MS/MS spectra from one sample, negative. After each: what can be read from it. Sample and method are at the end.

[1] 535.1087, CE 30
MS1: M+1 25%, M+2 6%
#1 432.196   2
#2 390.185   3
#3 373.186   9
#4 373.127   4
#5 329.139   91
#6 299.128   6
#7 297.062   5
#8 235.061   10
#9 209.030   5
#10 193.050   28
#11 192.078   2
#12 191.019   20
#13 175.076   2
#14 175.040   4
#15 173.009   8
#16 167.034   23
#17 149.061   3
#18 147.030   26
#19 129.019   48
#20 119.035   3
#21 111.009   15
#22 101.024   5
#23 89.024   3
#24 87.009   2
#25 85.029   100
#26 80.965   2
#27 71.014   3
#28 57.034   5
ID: Ion C24H23O14-, likely [M-H]- of C24H24O14; structure open. Class: Organooxygen compounds. Eluted at 3.6 min.
Possible structures for C24H24O14 [M-H]- (probability): COc1cc(C=CC(=O)OC(C(=O)O)C(O)C(O)C(OC(=O)c2ccc(O)c(OC)c2)C(=O)O)ccc1O (in silico): 0.06; COc1cc(C=CC(=O)OC(C(O)C(=O)O)C(O)C(OC(=O)c2ccc(O)c(OC)c2)C(=O)O)ccc1O (in silico): 0.03; COc1cc(C=CC(=O)OC(C(=O)O)C(O)C(OC(=O)c2ccc(O)c(OC)c2)C(O)C(=O)O)ccc1O (in silico): 0.03; something else: 0.88
Annotated peaks: 57.034 C3H5O-; 85.029 C4H5O2-; 101.024 C4H5O3-; 111.009 C5H3O3-; 129.019 C5H5O4-; 147.030 C5H7O5-; 167.034 C8H7O4-; 173.009 C6H5O6-; 191.019 C6H7O7-; 193.050 C10H9O4-; 209.030 C6H9O8-; 235.061 C12H11O5-; 299.128 C18H19O4-

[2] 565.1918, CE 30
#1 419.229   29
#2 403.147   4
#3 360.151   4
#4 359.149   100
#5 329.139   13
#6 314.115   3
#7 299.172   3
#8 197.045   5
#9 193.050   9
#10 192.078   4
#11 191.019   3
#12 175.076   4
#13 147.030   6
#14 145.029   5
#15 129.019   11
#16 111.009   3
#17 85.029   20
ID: The ion is C27H33O13-. Eluted at 3.6 min.
Annotated peaks: 85.029 C4H5O2-; 129.019 C5H5O4-; 145.029 C9H5O2-; 147.030 C5H7O5-; 193.050 C10H9O4-; 197.045 C9H9O5-; 329.139 C19H21O5-; 359.149 C20H23O6-

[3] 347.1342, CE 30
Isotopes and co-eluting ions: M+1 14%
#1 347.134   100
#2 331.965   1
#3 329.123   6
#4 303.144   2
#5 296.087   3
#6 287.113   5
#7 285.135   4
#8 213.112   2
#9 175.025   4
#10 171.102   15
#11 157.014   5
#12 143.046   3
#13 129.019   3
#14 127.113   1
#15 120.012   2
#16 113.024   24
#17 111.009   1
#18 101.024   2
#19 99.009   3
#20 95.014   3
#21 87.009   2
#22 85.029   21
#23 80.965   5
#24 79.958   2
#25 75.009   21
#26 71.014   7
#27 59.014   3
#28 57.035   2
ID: The ion is C15H23O9-. Eluted at 3.6 min.
Annotated peaks: 57.035 C3H5O-; 59.014 C2H3O2-; 71.014 C3H3O2-; 75.009 C2H3O3-; 85.029 C4H5O2-; 87.009 C3H3O3-; 95.014 C5H3O2-; 99.009 C4H3O3-; 101.024 C4H5O3-; 111.009 C5H3O3-; 113.024 C5H5O3-; 127.113 C8H15O-; 129.019 C5H5O4-; 157.014 C6H5O5-; 171.102 C9H15O3-; 175.025 C6H7O6-; 213.112 C11H17O4-; 287.113 C13H19O7- (C2H4O2 lost); 303.144 C14H23O7- (CO2 lost); 329.123 C15H21O8- (H2O lost); 347.134 C15H23O9- precursor

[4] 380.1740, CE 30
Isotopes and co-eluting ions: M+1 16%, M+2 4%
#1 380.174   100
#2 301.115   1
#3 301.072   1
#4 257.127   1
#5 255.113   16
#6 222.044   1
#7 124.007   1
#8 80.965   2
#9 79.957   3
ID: Level 4: C16H31NO7S | [M-H]-. Eluted at 3.7 min.
Annotated peaks: 80.965 HO3S-; 124.007 C2H6NO3S-; 222.044 C7H12NO5S-; 380.174 C16H30NO7S- precursor

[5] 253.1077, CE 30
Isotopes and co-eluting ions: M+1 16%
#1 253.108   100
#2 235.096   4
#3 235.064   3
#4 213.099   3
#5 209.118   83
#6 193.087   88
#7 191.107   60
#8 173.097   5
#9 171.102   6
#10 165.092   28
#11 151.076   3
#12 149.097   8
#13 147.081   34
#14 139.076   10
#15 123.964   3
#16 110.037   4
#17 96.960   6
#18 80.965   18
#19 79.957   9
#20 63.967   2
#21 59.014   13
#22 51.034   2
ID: The ion is C13H17O5-. Eluted at 3.7 min.
Annotated peaks: 59.014 C2H3O2-; 139.076 C8H11O2-; 147.081 C10H11O-; 149.097 C10H13O-; 165.092 C10H13O2- (C3H4O3 lost); 171.102 C9H15O3- (C4H2O2 lost); 173.097 C12H13O- (CH4O4 lost); 191.107 C12H15O2- (CH2O3 lost); 193.087 C11H13O3- (C2H4O2 lost); 209.118 C12H17O3- (CO2 lost); 253.108 C13H17O5- precursor

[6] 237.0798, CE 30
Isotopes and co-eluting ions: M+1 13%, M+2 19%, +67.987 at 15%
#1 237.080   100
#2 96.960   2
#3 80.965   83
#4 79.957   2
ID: Ion C9H17O5S-, likely [M-H]- of C9H18O5S; structure open. Eluted at 3.7 min.
Possible structures for C9H18O5S [M-H]- (probability): CCCCCCOC(=O)CCS(=O)(=O)O (in silico): 0.05; 1-hydroxy-3-oxononane-1-sulfonic acid, CCCCCCC(=O)CC(O)S(=O)(=O)O: 0.04; CCCCCCC(CC(=O)O)S(=O)(=O)O (in silico): 0.03; something else: 0.88
Annotated peaks: 80.965 HO3S-; 237.080 C9H17O5S- precursor

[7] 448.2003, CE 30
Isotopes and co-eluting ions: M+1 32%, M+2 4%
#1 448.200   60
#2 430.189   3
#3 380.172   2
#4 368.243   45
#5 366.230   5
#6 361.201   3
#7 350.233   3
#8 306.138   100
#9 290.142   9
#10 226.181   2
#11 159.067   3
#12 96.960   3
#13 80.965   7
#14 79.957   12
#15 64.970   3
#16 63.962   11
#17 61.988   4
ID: Best formula C20H35NO8S as [M-H]-; not identified further. Eluted at 3.7 min.
Annotated peaks: 80.965 HO3S-; 290.142 C13H24NO4S-; 306.138 C13H24NO5S-; 368.243 C20H34NO5- (SO3 lost); 448.200 C20H34NO8S- precursor

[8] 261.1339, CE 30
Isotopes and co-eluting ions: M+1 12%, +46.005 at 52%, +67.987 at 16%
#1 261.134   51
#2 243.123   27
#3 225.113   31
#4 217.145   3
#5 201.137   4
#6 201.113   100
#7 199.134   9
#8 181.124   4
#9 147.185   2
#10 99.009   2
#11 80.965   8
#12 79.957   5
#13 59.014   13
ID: The ion is C12H21O6-. Eluted at 3.7 min.
Annotated peaks: 59.014 C2H3O2-; 199.134 C11H19O3- (CH2O3 lost); 201.113 C10H17O4- (C2H4O2 lost); 225.113 C12H17O4- (2 H2O lost); 243.123 C12H19O5- (H2O lost); 261.134 C12H21O6- precursor

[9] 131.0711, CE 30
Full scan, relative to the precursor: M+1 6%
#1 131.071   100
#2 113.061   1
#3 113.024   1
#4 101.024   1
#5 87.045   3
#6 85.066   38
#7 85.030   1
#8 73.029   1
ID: The ion is C6H11O3-. Eluted at 3.7 min.
Annotated peaks: 85.066 C5H9O- (CH2O2 lost); 87.045 C4H7O2- (C2H4O lost); 131.071 C6H11O3- precursor

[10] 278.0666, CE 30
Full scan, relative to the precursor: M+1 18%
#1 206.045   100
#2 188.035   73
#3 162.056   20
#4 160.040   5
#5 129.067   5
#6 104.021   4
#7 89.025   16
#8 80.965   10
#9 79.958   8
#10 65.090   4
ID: Ion C13H12NO6-, likely [M-H]- of C13H13NO6; structure open. Eluted at 3.7 min.
Annotated peaks: 89.025 C3H5O3-; 160.040 C9H6NO2-; 162.056 C9H8NO2-; 188.035 C10H6NO3- (C3H6O3 lost); 206.045 C10H8NO4- (C3H4O2 lost)

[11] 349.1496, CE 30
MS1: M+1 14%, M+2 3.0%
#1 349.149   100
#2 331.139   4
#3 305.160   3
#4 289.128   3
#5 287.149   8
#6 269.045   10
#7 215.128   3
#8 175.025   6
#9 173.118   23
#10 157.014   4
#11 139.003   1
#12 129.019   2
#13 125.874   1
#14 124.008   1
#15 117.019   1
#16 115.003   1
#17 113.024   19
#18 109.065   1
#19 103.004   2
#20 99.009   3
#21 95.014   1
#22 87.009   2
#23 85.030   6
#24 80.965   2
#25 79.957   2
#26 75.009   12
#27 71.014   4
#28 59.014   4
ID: The ion is C15H25O9-. Eluted at 3.7 min.
Annotated peaks: 59.014 C2H3O2-; 71.014 C3H3O2-; 75.009 C2H3O3-; 85.030 C4H5O2-; 87.009 C3H3O3-; 95.014 C5H3O2-; 99.009 C4H3O3-; 103.004 C3H3O4-; 113.024 C5H5O3-; 115.003 C4H3O4-; 117.019 C4H5O4-; 129.019 C5H5O4-; 157.014 C6H5O5-; 173.118 C9H17O3-; 175.025 C6H7O6-; 215.128 C11H19O4-; 287.149 C14H23O6- (CH2O3 lost); 289.128 C13H21O7- (C2H4O2 lost); 305.160 C14H25O7- (CO2 lost); 331.139 C15H23O8- (H2O lost); 349.149 C15H25O9- precursor

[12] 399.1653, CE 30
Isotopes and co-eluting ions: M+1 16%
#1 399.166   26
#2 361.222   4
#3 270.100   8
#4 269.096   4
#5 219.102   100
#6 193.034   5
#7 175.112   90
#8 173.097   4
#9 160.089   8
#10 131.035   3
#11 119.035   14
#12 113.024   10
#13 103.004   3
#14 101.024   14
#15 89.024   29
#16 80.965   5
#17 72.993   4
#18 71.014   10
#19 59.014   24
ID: Ion C19H27O9-, likely [M-H]- of C19H28O9; structure open. Eluted at 3.7 min.
Possible structures for C19H28O9 [M-H]- (probability): Hexose +, CC1=CC(=O)CC(C)(C)C1(O)C=CC(=O)COC1OC(CO)C(O)C(O)C1O: 0.10; something else: 0.90
Annotated peaks: 59.014 C2H3O2-; 71.014 C3H3O2-; 89.024 C3H5O3-; 101.024 C4H5O3-; 113.024 C5H5O3-; 119.035 C4H7O4-; 175.112 C12H15O-; 193.034 C6H9O7-; 219.102 C13H15O3-; 399.166 C19H27O9- precursor

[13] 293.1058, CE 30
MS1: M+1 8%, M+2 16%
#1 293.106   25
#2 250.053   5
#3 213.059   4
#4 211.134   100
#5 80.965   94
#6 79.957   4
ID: Tentative composition C12H21O6S-. Eluted at 3.7 min.
Annotated peaks: 80.965 HO3S-; 211.134 C12H19O3- (H2O3S lost); 293.106 C12H21O6S- precursor

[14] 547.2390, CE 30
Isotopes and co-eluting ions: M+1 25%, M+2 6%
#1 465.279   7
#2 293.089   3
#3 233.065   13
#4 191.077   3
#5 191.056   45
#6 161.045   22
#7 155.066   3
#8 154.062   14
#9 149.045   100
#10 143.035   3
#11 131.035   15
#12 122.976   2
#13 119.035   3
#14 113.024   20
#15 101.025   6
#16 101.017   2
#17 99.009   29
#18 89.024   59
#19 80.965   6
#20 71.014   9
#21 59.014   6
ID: Ion C25H39O13-, likely [M+HCOO]- of C24H38O11; structure open. Eluted at 3.7 min.
Possible structures for C24H38O11 [M+HCOO]- (probability): CC(=O)C=CC1=C(C)CC(OC2OC(COC3OCC(O)(CO)C3O)C(O)C(O)C2O)CC1(C)C: 0.10; CC1=CC(=O)CC(C)(C)C1C=CC(C)OC1OC(CO)C(O)C(O)C1OC1OCC(O)(CO)C1O: 0.04; something else: 0.86
Annotated peaks: 59.014 C2H3O2-; 71.014 C3H3O2-; 89.024 C3H5O3-; 99.009 C4H3O3-; 101.025 C4H5O3-; 113.024 C5H5O3-; 131.035 C5H7O4-; 149.045 C5H9O5-; 161.045 C6H9O5-; 191.056 C7H11O6-; 233.065 C9H13O7-

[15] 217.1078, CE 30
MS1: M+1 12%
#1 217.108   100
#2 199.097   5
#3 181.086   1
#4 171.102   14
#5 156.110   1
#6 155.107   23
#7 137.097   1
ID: The ion is C10H17O5-. Eluted at 3.8 min.
Annotated peaks: 137.097 C9H13O- (CH4O4 lost); 155.107 C9H15O2- (CH2O3 lost); 171.102 C9H15O3- (CH2O2 lost); 199.097 C10H15O4- (H2O lost); 217.108 C10H17O5- precursor

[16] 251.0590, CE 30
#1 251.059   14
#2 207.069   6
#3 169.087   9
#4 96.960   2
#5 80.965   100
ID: Ion C9H15O6S-, likely [M-H]- of C9H16O6S; structure open. Eluted at 3.8 min.
Annotated peaks: 80.965 HO3S-; 169.087 C9H13O3- (H2O3S lost); 207.069 C8H15O4S- (CO2 lost); 251.059 C9H15O6S- precursor

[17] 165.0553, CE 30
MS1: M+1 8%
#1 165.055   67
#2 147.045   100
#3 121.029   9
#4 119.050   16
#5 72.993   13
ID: Level 2: 3-phenyllactic acid | C9H10O3 | [M-H]- | O=C(O)C(O)Cc1ccccc1 Could also be Tropic acid (O=C(O)C(CO)c1ccccc1). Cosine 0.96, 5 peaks. Eluted at 3.8 min.
Annotated peaks: 72.993 C2HO3- (C7H8 lost); 119.050 C8H7O- (CH2O2 lost); 147.045 C9H7O2- (H2O lost); 165.055 C9H9O3- precursor

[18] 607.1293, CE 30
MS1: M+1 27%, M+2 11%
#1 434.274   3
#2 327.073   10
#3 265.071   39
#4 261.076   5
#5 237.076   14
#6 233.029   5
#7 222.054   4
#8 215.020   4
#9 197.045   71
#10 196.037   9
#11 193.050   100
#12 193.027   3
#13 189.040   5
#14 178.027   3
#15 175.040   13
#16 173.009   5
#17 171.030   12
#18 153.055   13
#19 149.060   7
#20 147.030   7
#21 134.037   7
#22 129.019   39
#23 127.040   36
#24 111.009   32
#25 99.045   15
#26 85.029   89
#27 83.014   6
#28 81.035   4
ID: Ion C27H27O16-, likely [M-H]- of C27H28O16; structure open. Eluted at 3.8 min.
Annotated peaks: 81.035 C5H5O-; 83.014 C4H3O2-; 85.029 C4H5O2-; 99.045 C5H7O2-; 111.009 C5H3O3-; 127.040 C6H7O3-; 129.019 C5H5O4-; 147.030 C5H7O5-; 149.060 C9H9O2-; 153.055 C8H9O3-; 171.030 C7H7O5-; 173.009 C6H5O6-; 175.040 C10H7O3-; 189.040 C7H9O6-; 193.050 C10H9O4-; 197.045 C9H9O5-; 233.029 C8H9O8-; 237.076 C12H13O5-; 261.076 C14H13O5-; 265.071 C13H13O6-

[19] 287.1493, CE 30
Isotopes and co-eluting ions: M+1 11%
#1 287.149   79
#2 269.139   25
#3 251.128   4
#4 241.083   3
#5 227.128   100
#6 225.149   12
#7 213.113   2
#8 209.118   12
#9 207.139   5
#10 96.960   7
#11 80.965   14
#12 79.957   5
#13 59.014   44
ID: The ion is C14H23O6-. Eluted at 3.8 min.
Annotated peaks: 59.014 C2H3O2-; 207.139 C13H19O2- (CH4O4 lost); 209.118 C12H17O3- (C2H6O3 lost); 225.149 C13H21O3- (CH2O3 lost); 227.128 C12H19O4- (C2H4O2 lost); 269.139 C14H21O5- (H2O lost); 287.149 C14H23O6- precursor

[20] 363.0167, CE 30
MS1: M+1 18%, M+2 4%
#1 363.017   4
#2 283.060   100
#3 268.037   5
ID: Ion C16H11O8S-, likely [M-H]- of C16H12O8S; structure open. Eluted at 3.9 min.
Annotated peaks: 283.060 C16H11O5- (SO3 lost); 363.017 C16H11O8S- precursor

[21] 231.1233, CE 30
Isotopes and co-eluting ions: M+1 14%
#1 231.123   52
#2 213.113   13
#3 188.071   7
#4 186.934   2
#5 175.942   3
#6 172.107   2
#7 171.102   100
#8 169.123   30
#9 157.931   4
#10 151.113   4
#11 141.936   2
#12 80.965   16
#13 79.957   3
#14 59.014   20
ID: The ion is C11H19O5-. Class: Hydroxy acids and derivatives. Eluted at 3.9 min.
Annotated peaks: 59.014 C2H3O2-; 151.113 C10H15O- (CH4O4 lost); 169.123 C10H17O2- (CH2O3 lost); 171.102 C9H15O3- (C2H4O2 lost); 213.113 C11H17O4- (H2O lost); 231.123 C11H19O5- precursor

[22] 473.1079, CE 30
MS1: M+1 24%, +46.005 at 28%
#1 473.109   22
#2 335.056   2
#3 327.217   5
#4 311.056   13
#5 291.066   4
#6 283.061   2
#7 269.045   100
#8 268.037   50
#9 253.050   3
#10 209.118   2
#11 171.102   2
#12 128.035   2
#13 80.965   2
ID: Ion C23H21O11-, likely [M-H]- of C23H22O11; structure open. Eluted at 3.9 min.
Annotated peaks: 268.037 C15H8O5-•; 269.045 C15H9O5-; 291.066 C18H11O4-; 311.056 C17H11O6-; 473.109 C23H21O11- precursor

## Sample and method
Organism or sample type: Mus musculus
Instrument: Thermo Orbitrap Exploris 120
Sample metadata: treatment: sodium fluoride (gavage); material: ileal contents; dose: 24 mg/kg; extract: 80% methanol-water; strain: C57BL/6J; time: 8 weeks
Data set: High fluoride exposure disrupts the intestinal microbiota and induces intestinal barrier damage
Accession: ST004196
